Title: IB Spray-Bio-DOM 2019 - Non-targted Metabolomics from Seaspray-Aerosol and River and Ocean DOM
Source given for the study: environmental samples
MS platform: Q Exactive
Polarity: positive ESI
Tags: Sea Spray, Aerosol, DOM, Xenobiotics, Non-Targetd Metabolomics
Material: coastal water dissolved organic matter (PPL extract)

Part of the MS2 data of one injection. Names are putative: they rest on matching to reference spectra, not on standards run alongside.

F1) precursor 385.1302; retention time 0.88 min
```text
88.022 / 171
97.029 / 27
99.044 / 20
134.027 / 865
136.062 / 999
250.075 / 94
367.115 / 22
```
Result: [M+H]+ of S-adenosylhomocysteine (C14H20N6O5S); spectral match. Nc1ncnc2c1ncn2C1OC(CSCCC(N)C(=O)O)C(O)C1O.
Fragment ions: 250.075 = C9H16NO5S+ loss of C5H5N5; 136.062 = C5H6N5+ protonated adenine; 134.027 = C4H8NO2S+; 99.044 = C5H7O2+; 97.029 = C5H5O2+; 88.022 = C3H6NS+

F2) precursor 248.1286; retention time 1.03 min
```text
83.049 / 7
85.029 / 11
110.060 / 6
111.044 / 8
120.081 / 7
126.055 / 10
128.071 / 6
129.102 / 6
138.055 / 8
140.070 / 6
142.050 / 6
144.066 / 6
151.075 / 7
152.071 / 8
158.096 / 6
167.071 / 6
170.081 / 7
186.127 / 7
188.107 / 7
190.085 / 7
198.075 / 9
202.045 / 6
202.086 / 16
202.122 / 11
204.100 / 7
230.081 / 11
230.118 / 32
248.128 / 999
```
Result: Composition C14H18NO3+; not identified further. Estimated probability 0.97.
Fragment ions: 248.128 = C14H18NO3+ (precursor); 230.118 = C14H16NO2+ loss of H2O; 202.122 = C13H16NO+ loss of CH2O2; 202.086 = C12H12NO2+ loss of C2H6O; 188.107 = C12H14NO+ loss of C2H4O2; 186.127 = C13H16N+ loss of CH2O3; 170.081 = C8H12NO3+ loss of C6H6; 167.071 = C9H11O3+ loss of C5H7N; 158.096 = C11H12N+ loss of C3H6O3; 152.071 = C8H10NO2+ loss of C6H8O; 151.075 = C9H11O2+ loss of C5H7NO; 144.066 = C6H10NO3+ loss of C8H8; 142.050 = C6H8NO3+ loss of C8H10; 140.070 = C7H10NO2+ loss of C7H8O; 138.055 = C7H8NO2+ loss of C7H10O; 128.071 = C6H10NO2+ loss of C8H8O; 126.055 = C6H8NO2+ loss of C8H10O; 120.081 = C8H10N+ loss of C6H8O3; 111.044 = C6H7O2+ loss of C8H11NO; 110.060 = C6H8NO+ loss of C8H10O2; 85.029 = C4H5O2+ loss of C10H13NO; 83.049 = C5H7O+ loss of C9H11NO2

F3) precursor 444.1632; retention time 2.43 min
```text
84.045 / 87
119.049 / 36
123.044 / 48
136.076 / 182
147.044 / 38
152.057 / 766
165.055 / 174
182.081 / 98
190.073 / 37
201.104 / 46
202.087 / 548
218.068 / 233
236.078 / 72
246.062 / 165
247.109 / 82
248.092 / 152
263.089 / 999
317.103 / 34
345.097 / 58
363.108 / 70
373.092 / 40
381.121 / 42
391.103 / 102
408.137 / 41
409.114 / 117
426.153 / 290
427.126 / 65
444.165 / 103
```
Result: Likely formula C19H21N7O6 ([M+H]+, ion C19H22N7O6+). Class: Carboxylic acids and derivatives. Estimated probability 0.95.
Fragment ions: 444.165 = C19H22N7O6+ (precursor); 426.153 = C19H20N7O5+ loss of H2O; 263.089 = C10H11N6O3+ loss of C9H11NO3; 248.092 = C13H14NO4+ loss of C6H8N6O2; 246.062 = C10H8N5O3+ loss of C9H14N2O3; 236.078 = C9H10N5O3+; 218.068 = C9H8N5O2+; 202.087 = C12H12NO2+; 182.081 = C9H12NO3+; 165.055 = C9H9O3+; 152.057 = C5H6N5O+; 136.076 = C8H10NO+; 123.044 = C7H7O2+; 84.045 = C4H6NO+

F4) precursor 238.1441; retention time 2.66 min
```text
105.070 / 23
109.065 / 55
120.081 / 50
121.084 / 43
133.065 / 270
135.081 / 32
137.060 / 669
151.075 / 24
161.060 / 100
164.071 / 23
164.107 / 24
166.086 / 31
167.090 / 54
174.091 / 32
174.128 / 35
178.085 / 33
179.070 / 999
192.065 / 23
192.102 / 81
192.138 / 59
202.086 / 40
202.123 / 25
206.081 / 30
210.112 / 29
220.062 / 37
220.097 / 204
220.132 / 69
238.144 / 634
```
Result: Composition C13H20NO3+; not identified further. Estimated probability 1.00.
Fragment ions: 238.144 = C13H20NO3+ (precursor); 192.138 = C12H18NO+ loss of CH2O2; 192.102 = C11H14NO2+ loss of C2H6O; 179.070 = C10H11O3+ loss of C3H9N; 161.060 = C10H9O2+ loss of C3H11NO; 137.060 = C8H9O2+ loss of C5H11NO; 133.065 = C9H9O+ loss of C4H11NO2; 120.081 = C8H10N+ loss of C5H10O3; 109.065 = C7H9O+ loss of C6H11NO2

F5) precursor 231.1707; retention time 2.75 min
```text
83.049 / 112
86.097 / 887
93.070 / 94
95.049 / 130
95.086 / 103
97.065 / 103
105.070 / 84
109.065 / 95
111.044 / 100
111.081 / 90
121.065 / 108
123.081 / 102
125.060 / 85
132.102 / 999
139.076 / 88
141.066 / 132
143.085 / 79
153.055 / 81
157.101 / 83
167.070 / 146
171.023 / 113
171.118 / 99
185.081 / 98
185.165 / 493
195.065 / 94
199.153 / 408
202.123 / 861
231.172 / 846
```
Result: Likely formula C11H22N2O3 ([M+H]+, ion C11H23N2O3+). Estimated probability 0.97.
Fragment ions: 231.172 = C11H23N2O3+ (precursor); 185.165 = C10H21N2O+ loss of CH2O2; 139.076 = C8H11O2+ loss of C3H12N2O; 132.102 = C6H14NO2+ loss of C5H9NO; 125.060 = C7H9O2+ loss of C4H14N2O; 123.081 = C8H11O+ loss of C3H12N2O2; 121.065 = C8H9O+ loss of C3H14N2O2; 111.081 = C7H11O+ loss of C4H12N2O2; 111.044 = C6H7O2+ loss of C5H16N2O; 109.065 = C7H9O+ loss of C4H14N2O2; 105.070 = C8H9+ loss of C3H14N2O3; 97.065 = C6H9O+ loss of C5H14N2O2; 95.086 = C7H11+ loss of C4H12N2O3; 95.049 = C6H7O+ loss of C5H16N2O2; 93.070 = C7H9+ loss of C4H14N2O3; 86.097 = C5H12N+ loss of C6H11NO3; 83.049 = C5H7O+ loss of C6H16N2O2

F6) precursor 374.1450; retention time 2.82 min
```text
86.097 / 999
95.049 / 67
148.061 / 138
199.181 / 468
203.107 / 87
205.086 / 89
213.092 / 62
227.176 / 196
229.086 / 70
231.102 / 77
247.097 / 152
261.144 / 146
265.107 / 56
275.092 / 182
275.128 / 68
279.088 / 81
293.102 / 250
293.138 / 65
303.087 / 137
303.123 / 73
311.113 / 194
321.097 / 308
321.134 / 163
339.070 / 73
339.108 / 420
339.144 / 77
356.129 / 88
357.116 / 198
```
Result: Composition C16H24NO9+; not identified further. Estimated probability 0.99.
Fragment ions: 339.108 = C16H19O8+ loss of H2O + NH3; 321.097 = C16H17O7+ loss of 2 H2O + NH3; 311.113 = C15H19O7+ loss of CH5NO2; 303.087 = C16H15O6+ loss of H9NO3; 293.102 = C15H17O6+ loss of CH7NO3; 275.092 = C15H15O5+ loss of CH9NO4; 265.107 = C14H17O5+ loss of C2H7NO4; 247.097 = C14H15O4+ loss of C2H9NO5; 231.102 = C14H15O3+ loss of C2H9NO6; 229.086 = C14H13O3+ loss of C2H11NO6; 213.092 = C14H13O2+ loss of C2H11NO7; 205.086 = C12H13O3+ loss of C4H11NO6; 203.107 = C13H15O2+ loss of C3H9NO7; 95.049 = C6H7O+

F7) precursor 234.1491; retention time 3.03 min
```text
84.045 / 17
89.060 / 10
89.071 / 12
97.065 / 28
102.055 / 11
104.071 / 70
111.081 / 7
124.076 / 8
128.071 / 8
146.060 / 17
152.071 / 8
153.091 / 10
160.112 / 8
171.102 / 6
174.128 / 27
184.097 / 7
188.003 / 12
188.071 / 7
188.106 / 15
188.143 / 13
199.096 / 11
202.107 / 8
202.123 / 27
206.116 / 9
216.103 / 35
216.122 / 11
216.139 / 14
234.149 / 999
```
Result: Composition C14H20NO2+; not identified further. Estimated probability 0.99.
Fragment ions: 234.149 = C14H20NO2+ (precursor); 216.139 = C14H18NO+ loss of H2O; 202.123 = C13H16NO+ loss of CH4O; 188.143 = C13H18N+ loss of CH2O2; 174.128 = C12H16N+ loss of C2H4O2; 160.112 = C11H14N+ loss of C3H6O2; 153.091 = C9H13O2+ loss of C5H7N; 152.071 = C8H10NO2+ loss of C6H10; 146.060 = C9H8NO+ loss of C5H12O; 128.071 = C6H10NO2+ loss of C8H10; 124.076 = C7H10NO+ loss of C7H10O; 111.081 = C7H11O+ loss of C7H9NO; 104.071 = C4H10NO2+ loss of C10H10; 102.055 = C4H8NO2+ loss of C10H12; 97.065 = C6H9O+ loss of C8H11NO; 84.045 = C4H6NO+ loss of C10H14O

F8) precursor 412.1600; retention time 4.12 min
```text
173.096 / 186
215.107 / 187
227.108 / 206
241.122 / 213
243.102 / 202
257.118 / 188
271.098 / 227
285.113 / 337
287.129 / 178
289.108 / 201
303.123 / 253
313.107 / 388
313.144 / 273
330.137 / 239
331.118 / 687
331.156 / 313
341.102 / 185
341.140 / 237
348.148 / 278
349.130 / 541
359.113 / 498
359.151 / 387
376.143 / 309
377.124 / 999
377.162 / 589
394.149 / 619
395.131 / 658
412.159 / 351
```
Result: Composition C19H26NO9+; not identified further. Estimated probability 0.99.
Fragment ions: 412.159 = C19H26NO9+ (precursor); 394.149 = C19H24NO8+ loss of H2O; 377.124 = C19H21O8+ loss of H2O + NH3; 359.113 = C19H19O7+ loss of 2 H2O + NH3; 349.130 = C18H21O7+ loss of CH5NO2; 341.102 = C19H17O6+ loss of H9NO3; 331.118 = C18H19O6+ loss of CH7NO3; 313.107 = C18H17O5+ loss of CH9NO4; 303.123 = C17H19O5+ loss of C2H7NO4; 289.108 = C16H17O5+ loss of C3H9NO4; 287.129 = C17H19O4+ loss of C2H7NO5; 285.113 = C17H17O4+ loss of C2H9NO5; 271.098 = C16H15O4+ loss of C3H11NO5; 257.118 = C16H17O3+ loss of C3H9NO6; 243.102 = C15H15O3+ loss of C4H11NO6; 241.122 = C16H17O2+ loss of C3H9NO7; 227.108 = C15H15O2+ loss of C4H11NO7; 215.107 = C14H15O2+ loss of C5H11NO7; 173.096 = C12H13O+

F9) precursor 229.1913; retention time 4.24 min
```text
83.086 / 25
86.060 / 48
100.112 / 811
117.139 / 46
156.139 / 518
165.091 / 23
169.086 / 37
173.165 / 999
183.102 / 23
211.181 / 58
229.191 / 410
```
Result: Composition C12H25N2O2+; not identified further. Estimated probability 1.00.
Fragment ions: 229.191 = C12H25N2O2+ (precursor); 211.181 = C12H23N2O+ loss of H2O; 173.165 = C9H21N2O+ loss of C3H4O; 156.139 = C9H18NO+ loss of C3H7NO; 117.139 = C6H17N2+ loss of C6H8O2; 100.112 = C6H14N+ loss of C6H11NO2; 86.060 = C4H8NO+ loss of C8H17NO

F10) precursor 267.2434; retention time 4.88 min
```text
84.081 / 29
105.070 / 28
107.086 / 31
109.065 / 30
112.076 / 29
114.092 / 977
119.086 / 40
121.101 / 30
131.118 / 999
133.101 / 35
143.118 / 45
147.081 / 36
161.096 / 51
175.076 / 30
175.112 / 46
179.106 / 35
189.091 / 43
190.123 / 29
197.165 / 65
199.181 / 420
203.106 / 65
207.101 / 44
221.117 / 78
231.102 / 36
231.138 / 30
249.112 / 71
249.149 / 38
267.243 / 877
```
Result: Likely formula C16H30N2O ([M+H]+, ion C16H31N2O+). Estimated probability 0.99.
Fragment ions: 267.243 = C16H31N2O+ (precursor); 199.181 = C11H23N2O+ loss of C5H8; 197.165 = C11H21N2O+ loss of C5H10; 143.118 = C7H15N2O+ loss of C9H16; 131.118 = C6H15N2O+ loss of C10H16; 114.092 = C6H12NO+ loss of C10H19N

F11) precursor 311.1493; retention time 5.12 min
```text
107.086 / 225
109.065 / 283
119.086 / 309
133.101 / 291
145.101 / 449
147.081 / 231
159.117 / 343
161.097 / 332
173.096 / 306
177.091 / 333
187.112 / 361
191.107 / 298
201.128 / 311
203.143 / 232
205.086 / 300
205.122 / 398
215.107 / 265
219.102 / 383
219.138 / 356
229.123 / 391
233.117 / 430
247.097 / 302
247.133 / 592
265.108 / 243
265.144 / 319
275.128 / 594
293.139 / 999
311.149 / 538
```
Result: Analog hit: Verrucarol | CC1=CC2OC3CC(O)C(C)(C2(CO)CC1)C31CO1 | [M+H]+ | delta +43.9898 | +CO2. That gives C16H22O6 ([M+H]+). Treat the relationship as a lead only.
Fragment ions: 311.149 = C16H23O6+ (precursor); 293.139 = C16H21O5+ loss of H2O; 275.128 = C16H19O4+ loss of 2 H2O; 247.133 = C15H19O3+ loss of CH2O2 + H2O; 233.117 = C14H17O3+ loss of C2H6O3; 229.123 = C15H17O2+ loss of CH6O4; 219.138 = C14H19O2+ loss of C2H4O4; 219.102 = C13H15O3+ loss of C3H8O3; 215.107 = C14H15O2+ loss of C2H8O4; 205.122 = C13H17O2+ loss of C3H6O4; 205.086 = C12H13O3+ loss of C4H10O3; 203.143 = C14H19O+ loss of C2H4O5; 201.128 = C14H17O+ loss of C2H6O5; 191.107 = C12H15O2+ loss of C4H8O4; 187.112 = C13H15O+ loss of C3H8O5; 177.091 = C11H13O2+ loss of C5H10O4; 173.096 = C12H13O+ loss of C4H10O5; 161.097 = C11H13O+ loss of C5H10O5; 159.117 = C12H15+ loss of C4H8O6; 147.081 = C10H11O+ loss of C6H12O5; 145.101 = C11H13+ loss of C5H10O6; 133.101 = C10H13+ loss of C6H10O6; 119.086 = C9H11+ loss of C7H12O6; 109.065 = C7H9O+; 107.086 = C8H11+

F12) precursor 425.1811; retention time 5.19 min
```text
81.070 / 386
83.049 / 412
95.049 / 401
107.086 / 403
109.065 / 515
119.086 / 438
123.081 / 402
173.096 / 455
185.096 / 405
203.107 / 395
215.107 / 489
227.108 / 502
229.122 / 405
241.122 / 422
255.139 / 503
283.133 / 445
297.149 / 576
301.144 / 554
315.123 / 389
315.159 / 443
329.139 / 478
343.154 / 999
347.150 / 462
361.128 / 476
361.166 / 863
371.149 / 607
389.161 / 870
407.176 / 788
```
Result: Likely formula C21H28O9 ([M+H]+, ion C21H29O9+). Class: Prenol lipids. Estimated probability 0.91.
Fragment ions: 389.161 = C21H25O7+ loss of 2 H2O; 371.149 = C21H23O6+ loss of 3 H2O; 361.128 = C19H21O7+ loss of C2H8O2; 347.150 = C19H23O6+ loss of C2H6O3; 343.154 = C20H23O5+ loss of CH6O4; 329.139 = C19H21O5+ loss of C2H8O4; 315.159 = C19H23O4+ loss of C2H6O5; 315.123 = C18H19O5+ loss of C3H10O4; 301.144 = C18H21O4+ loss of C3H8O5; 297.149 = C19H21O3+ loss of C2H8O6; 283.133 = C18H19O3+ loss of C3H10O6; 255.139 = C17H19O2+ loss of C4H10O7; 241.122 = C16H17O2+ loss of C5H12O7; 229.122 = C15H17O2+ loss of C6H12O7; 215.107 = C14H15O2+; 203.107 = C13H15O2+; 185.096 = C13H13O+; 173.096 = C12H13O+; 123.081 = C8H11O+; 119.086 = C9H11+; 109.065 = C7H9O+; 107.086 = C8H11+; 95.049 = C6H7O+; 83.049 = C5H7O+; 81.070 = C6H9+

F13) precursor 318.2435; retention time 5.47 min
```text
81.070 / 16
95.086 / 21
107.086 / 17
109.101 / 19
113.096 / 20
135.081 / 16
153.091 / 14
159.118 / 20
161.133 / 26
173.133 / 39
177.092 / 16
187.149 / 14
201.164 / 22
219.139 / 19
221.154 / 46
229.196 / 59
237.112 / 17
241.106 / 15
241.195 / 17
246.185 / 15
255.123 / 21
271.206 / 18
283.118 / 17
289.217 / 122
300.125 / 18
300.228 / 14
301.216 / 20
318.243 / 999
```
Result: Composition C20H32NO2+; not identified further. Estimated probability 0.99.
Fragment ions: 318.243 = C20H32NO2+ (precursor); 301.216 = C20H29O2+ loss of NH3; 289.217 = C19H29O2+ loss of CH3N; 271.206 = C19H27O+ loss of CH5NO; 246.185 = C16H24NO+ loss of C4H8O; 241.195 = C18H25+ loss of C2H7NO2; 229.196 = C17H25+ loss of C3H7NO2; 221.154 = C14H21O2+ loss of C6H11N; 219.139 = C14H19O2+ loss of C6H13N; 201.164 = C15H21+ loss of C5H11NO2; 187.149 = C14H19+ loss of C6H13NO2; 177.092 = C11H13O2+ loss of C9H19N; 173.133 = C13H17+ loss of C7H15NO2; 161.133 = C12H17+ loss of C8H15NO2; 159.118 = C12H15+ loss of C8H17NO2; 153.091 = C9H13O2+ loss of C11H19N; 135.081 = C9H11O+ loss of C11H21NO; 113.096 = C7H13O+; 109.101 = C8H13+; 107.086 = C8H11+; 95.086 = C7H11+; 81.070 = C6H9+

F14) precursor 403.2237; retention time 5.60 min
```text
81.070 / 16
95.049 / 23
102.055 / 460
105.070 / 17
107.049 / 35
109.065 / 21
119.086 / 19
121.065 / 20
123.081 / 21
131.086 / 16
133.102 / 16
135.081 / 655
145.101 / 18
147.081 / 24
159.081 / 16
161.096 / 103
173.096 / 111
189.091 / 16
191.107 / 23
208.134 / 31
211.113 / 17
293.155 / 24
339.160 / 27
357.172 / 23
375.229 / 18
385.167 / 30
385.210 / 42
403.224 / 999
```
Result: Likely formula C22H30N2O5 ([M+H]+, ion C22H31N2O5+). Estimated probability 0.93.
Fragment ions: 403.224 = C22H31N2O5+ (precursor); 339.160 = C21H23O4+ loss of CH8N2O; 208.134 = C12H18NO2+ loss of C10H13NO3; 173.096 = C12H13O+; 161.096 = C11H13O+; 135.081 = C9H11O+; 107.049 = C7H7O+; 102.055 = C4H8NO2+
Candidates for C22H30N2O5 [M+H]+, with the chance of each: CC(C)(c1ccc(OCC(O)CN)cc1)c1ccc(OCC(O)CNC=O)cc1 (in silico) (12%); none of these (88%)

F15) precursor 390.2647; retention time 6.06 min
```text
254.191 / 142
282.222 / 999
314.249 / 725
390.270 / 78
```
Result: Likely formula C23H35NO4 ([M+H]+, ion C23H36NO4+). Estimated probability 0.74.
Fragment ions: 314.249 = C21H32NO+ loss of C2H4O3; 282.222 = C20H28N+ loss of C3H8O4; 254.191 = C18H24N+ loss of C5H12O4

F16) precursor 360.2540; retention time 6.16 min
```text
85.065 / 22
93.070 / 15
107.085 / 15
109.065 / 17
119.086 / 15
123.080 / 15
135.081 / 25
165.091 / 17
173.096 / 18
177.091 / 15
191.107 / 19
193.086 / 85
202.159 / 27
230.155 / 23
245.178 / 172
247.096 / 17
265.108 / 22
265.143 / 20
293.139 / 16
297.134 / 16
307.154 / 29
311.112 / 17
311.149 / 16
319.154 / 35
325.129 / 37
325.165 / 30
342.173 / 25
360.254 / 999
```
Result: Composition C22H34NO3+; not identified further. Estimated probability 0.97.
Fragment ions: 360.254 = C22H34NO3+ (precursor); 245.178 = C16H23NO+•; 230.155 = C15H20NO+ loss of C7H14O2; 202.159 = C14H20N+ loss of C8H14O3; 193.086 = C11H13O3+ loss of C11H21N; 191.107 = C12H15O2+ loss of C10H19NO; 177.091 = C11H13O2+ loss of C11H21NO; 173.096 = C12H13O+ loss of C10H21NO2; 165.091 = C10H13O2+ loss of C12H21NO; 135.081 = C9H11O+; 123.080 = C8H11O+; 119.086 = C9H11+; 109.065 = C7H9O+; 107.085 = C8H11+; 93.070 = C7H9+; 85.065 = C5H9O+

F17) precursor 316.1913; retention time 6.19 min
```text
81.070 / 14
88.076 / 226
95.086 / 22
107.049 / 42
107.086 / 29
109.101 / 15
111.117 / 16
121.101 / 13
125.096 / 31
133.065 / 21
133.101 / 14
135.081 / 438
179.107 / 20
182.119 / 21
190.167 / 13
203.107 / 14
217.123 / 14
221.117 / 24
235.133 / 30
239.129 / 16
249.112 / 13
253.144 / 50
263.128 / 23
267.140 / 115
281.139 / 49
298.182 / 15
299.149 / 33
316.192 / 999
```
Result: Likely formula C19H25NO3 ([M+H]+, ion C19H26NO3+). Estimated probability 0.94.
Fragment ions: 316.192 = C19H26NO3+ (precursor); 235.133 = C14H19O3+ loss of C5H7N; 221.117 = C13H17O3+ loss of C6H9N; 182.119 = C10H16NO2+ loss of C9H10O; 179.107 = C11H15O2+ loss of C8H11NO; 135.081 = C9H11O+ loss of C10H15NO2; 133.065 = C9H9O+ loss of C10H17NO2; 125.096 = C8H13O+ loss of C11H13NO2; 107.086 = C8H11+; 107.049 = C7H7O+; 95.086 = C7H11+; 88.076 = C4H10NO+
Candidates for C19H25NO3 [M+H]+, with the chance of each: CNCC(O)COc1ccc(C(C)(C)c2ccc(O)cc2)cc1 (in silico) (21%); none of these (79%)

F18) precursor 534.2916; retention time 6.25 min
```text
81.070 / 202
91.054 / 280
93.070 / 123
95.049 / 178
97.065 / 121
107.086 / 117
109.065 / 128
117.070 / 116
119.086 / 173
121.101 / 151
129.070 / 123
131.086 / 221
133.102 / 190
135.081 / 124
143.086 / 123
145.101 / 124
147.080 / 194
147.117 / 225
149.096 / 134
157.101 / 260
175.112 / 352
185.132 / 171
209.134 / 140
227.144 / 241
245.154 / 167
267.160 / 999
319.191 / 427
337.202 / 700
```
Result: Likely formula C25H40O11 ([M+NH4]+, ion C25H44NO11+). Estimated probability 0.99.
Fragment ions: 337.202 = C19H29O5+ loss of C6H15NO6; 267.160 = C15H23O4+; 245.154 = C16H21O2+; 227.144 = C16H19O+; 209.134 = C16H17+; 185.132 = C14H17+; 175.112 = C12H15O+; 157.101 = C12H13+; 149.096 = C10H13O+; 147.117 = C11H15+; 147.080 = C10H11O+; 145.101 = C11H13+; 143.086 = C11H11+; 135.081 = C9H11O+; 133.102 = C10H13+; 131.086 = C10H11+; 129.070 = C10H9+; 121.101 = C9H13+; 119.086 = C9H11+; 117.070 = C9H9+; 109.065 = C7H9O+; 107.086 = C8H11+; 97.065 = C6H9O+; 95.049 = C6H7O+; 93.070 = C7H9+; 91.054 = C7H7+; 81.070 = C6H9+

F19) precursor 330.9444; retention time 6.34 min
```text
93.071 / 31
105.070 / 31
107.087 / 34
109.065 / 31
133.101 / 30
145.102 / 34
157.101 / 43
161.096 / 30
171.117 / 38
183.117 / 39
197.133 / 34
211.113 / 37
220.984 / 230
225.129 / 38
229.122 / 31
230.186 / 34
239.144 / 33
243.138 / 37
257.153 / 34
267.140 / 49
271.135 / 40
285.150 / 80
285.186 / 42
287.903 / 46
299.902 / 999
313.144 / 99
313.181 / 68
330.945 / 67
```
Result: Likely formula C11H12Br2N2 ([M+H]+, ion C11H13Br2N2+). Estimated probability 0.98.
Fragment ions: 330.945 = C11H13Br2N2+ (precursor); 299.902 = C10H8Br2N+ loss of CH5N; 287.903 = C9H8Br2N+ loss of C2H5N; 220.984 = C10H8BrN+•

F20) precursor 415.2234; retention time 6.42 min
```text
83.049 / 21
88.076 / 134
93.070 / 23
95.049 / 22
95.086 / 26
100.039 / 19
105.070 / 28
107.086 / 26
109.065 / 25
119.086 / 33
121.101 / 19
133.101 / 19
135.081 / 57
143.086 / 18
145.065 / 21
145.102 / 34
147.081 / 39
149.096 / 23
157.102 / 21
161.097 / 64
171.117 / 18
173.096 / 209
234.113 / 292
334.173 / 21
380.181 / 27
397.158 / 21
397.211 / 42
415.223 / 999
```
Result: Likely formula C23H30N2O5 ([M+H]+, ion C23H31N2O5+). Estimated probability 0.82.
Fragment ions: 415.223 = C23H31N2O5+ (precursor); 234.113 = C13H16NO3+ loss of C10H15NO2; 173.096 = C12H13O+; 171.117 = C13H15+; 161.097 = C11H13O+; 157.102 = C12H13+; 149.096 = C10H13O+; 147.081 = C10H11O+; 145.102 = C11H13+; 145.065 = C10H9O+; 143.086 = C11H11+; 135.081 = C9H11O+; 133.101 = C10H13+; 121.101 = C9H13+; 119.086 = C9H11+; 109.065 = C7H9O+; 107.086 = C8H11+; 105.070 = C8H9+; 100.039 = C4H6NO2+; 95.086 = C7H11+; 95.049 = C6H7O+; 93.070 = C7H9+; 88.076 = C4H10NO+; 83.049 = C5H7O+

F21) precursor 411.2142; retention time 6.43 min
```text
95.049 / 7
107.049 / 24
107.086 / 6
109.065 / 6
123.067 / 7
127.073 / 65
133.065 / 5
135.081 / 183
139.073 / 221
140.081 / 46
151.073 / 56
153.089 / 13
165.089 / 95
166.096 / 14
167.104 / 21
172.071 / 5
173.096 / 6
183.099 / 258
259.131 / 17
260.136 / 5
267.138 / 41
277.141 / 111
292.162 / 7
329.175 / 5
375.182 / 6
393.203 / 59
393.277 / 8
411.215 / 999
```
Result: Likely formula C21H26N6O3 ([M+H]+, ion C21H27N6O3+). Class: Benzene and substituted derivatives. Estimated probability 0.92.
Fragment ions: 411.215 = C21H27N6O3+ (precursor); 393.203 = C21H25N6O2+ loss of H2O; 277.141 = C12H17N6O2+ loss of C9H10O; 259.131 = C12H15N6O+ loss of C9H12O2; 183.099 = C6H11N6O+; 167.104 = C6H11N6+; 165.089 = C6H9N6+; 135.081 = C9H11O+; 107.049 = C7H7O+
Candidates for C21H26N6O3 [M+H]+, with the chance of each: CC(C)(c1ccc(O)cc1)c1ccc(OCC(O)CNc2nc(N)nc(N)n2)cc1 (in silico) (21%); none of these (79%)

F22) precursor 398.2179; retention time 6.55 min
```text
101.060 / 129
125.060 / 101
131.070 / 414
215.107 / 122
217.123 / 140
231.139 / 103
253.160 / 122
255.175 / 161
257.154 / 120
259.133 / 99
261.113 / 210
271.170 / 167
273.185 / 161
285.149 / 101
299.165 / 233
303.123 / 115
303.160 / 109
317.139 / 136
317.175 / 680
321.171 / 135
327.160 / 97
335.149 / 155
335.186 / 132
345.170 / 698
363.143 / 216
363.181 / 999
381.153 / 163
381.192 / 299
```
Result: Likely formula C20H28O7 ([M+NH4]+, ion C20H32NO7+). Estimated probability 0.99.
Fragment ions: 381.192 = C20H29O7+ loss of NH3; 363.181 = C20H27O6+ loss of H2O + NH3; 345.170 = C20H25O5+ loss of 2 H2O + NH3; 335.186 = C19H27O5+ loss of CH5NO2; 335.149 = C18H23O6+ loss of C2H9NO; 327.160 = C20H23O4+ loss of H9NO3; 321.171 = C18H25O5+ loss of C2H7NO2; 317.175 = C19H25O4+ loss of CH7NO3; 317.139 = C18H21O5+ loss of C2H11NO2; 303.160 = C18H23O4+ loss of C2H9NO3; 303.123 = C17H19O5+ loss of C3H13NO2; 299.165 = C19H23O3+ loss of CH9NO4; 285.149 = C18H21O3+ loss of C2H11NO4; 273.185 = C18H25O2+ loss of C2H7NO5; 271.170 = C18H23O2+ loss of C2H9NO5; 257.154 = C17H21O2+ loss of C3H11NO5; 255.175 = C18H23O+ loss of C2H9NO6; 253.160 = C18H21O+ loss of C2H11NO6; 231.139 = C15H19O2+ loss of C5H13NO5; 217.123 = C14H17O2+ loss of C6H15NO5; 215.107 = C14H15O2+ loss of C6H17NO5; 131.070 = C6H11O3+; 125.060 = C7H9O2+; 101.060 = C5H9O2+
